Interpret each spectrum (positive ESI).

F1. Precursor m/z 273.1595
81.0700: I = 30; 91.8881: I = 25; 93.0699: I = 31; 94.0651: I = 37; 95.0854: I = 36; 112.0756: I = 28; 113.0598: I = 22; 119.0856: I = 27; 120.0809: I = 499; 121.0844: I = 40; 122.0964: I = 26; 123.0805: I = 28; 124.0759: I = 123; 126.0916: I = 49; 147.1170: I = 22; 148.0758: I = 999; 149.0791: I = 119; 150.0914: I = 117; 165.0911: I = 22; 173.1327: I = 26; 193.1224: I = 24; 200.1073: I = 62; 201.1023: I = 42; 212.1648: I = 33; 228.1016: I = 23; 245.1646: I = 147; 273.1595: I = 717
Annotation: Peaks explained: 148.0758 C9H10NO+, 120.0809 C8H10N+. The ion is best explained as C16H21N2O2+. RT 216 s.

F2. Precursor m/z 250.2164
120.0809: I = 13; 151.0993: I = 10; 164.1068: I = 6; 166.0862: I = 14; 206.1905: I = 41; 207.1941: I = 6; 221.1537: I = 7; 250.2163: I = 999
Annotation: Main product ions: 206.1905 C14H24N+, 164.1068 C10H14NO+, 120.0809 C8H10N+. Ion formula C16H28NO+; adduct and structure open. RT 219 s.

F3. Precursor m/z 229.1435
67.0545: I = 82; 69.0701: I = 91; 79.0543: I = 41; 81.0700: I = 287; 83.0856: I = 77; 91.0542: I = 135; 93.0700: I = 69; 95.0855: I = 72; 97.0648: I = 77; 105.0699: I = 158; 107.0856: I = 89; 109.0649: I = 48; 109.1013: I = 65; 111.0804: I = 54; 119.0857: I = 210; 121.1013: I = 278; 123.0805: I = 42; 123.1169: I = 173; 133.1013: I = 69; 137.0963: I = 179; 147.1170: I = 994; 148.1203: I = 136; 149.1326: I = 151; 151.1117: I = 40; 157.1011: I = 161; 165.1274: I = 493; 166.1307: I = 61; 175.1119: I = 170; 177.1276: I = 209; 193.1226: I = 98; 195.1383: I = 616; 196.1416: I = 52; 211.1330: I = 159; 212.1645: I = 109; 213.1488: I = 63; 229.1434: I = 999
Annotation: Main product ions: 165.1274 C11H17O+, 147.1170 C11H15+. C12H20O4, [M+H]+: FA 12:2;O2 or an isomer (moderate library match). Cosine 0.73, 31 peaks. RT 219 s.

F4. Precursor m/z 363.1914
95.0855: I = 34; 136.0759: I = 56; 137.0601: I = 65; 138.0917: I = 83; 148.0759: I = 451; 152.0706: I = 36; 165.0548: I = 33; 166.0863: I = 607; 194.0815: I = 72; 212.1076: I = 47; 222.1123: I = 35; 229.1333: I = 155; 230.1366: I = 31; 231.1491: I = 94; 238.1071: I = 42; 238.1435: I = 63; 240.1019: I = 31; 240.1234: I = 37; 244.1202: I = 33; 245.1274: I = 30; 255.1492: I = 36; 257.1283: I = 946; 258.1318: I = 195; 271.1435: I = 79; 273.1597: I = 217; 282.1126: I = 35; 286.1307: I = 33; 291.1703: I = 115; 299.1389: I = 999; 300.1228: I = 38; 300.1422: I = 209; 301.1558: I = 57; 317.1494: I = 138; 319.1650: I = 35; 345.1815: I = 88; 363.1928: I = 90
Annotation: Fragments: 299.1389 C17H19N2O3+, 257.1283 C15H17N2O2+, 166.0863 C9H12NO2+, 148.0759 C9H10NO+. Ion C19H27N2O5+, likely [M+H]+ of C19H26N2O5; structure open. RT 220 s.

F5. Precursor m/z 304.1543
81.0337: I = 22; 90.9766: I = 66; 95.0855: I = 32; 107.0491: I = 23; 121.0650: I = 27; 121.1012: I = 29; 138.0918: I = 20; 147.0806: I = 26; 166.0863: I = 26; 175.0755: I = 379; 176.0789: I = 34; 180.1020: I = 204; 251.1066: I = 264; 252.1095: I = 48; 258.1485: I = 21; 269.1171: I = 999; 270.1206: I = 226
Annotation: Peaks explained: 269.1171 C17H17O3+, 251.1066 C17H15O2+, 180.1020 C10H14NO2+, 175.0755 C11H11O2+. Ion formula C17H22NO4+; adduct and structure open. RT 221 s.

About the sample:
Sample origin: Homo sapiens
Acquired on: Q Exactive
Method: positive mode, Q Exactive
Material: stool
Clinical group: schizophrenia
Title: Schizophrenia and aging study
MassIVE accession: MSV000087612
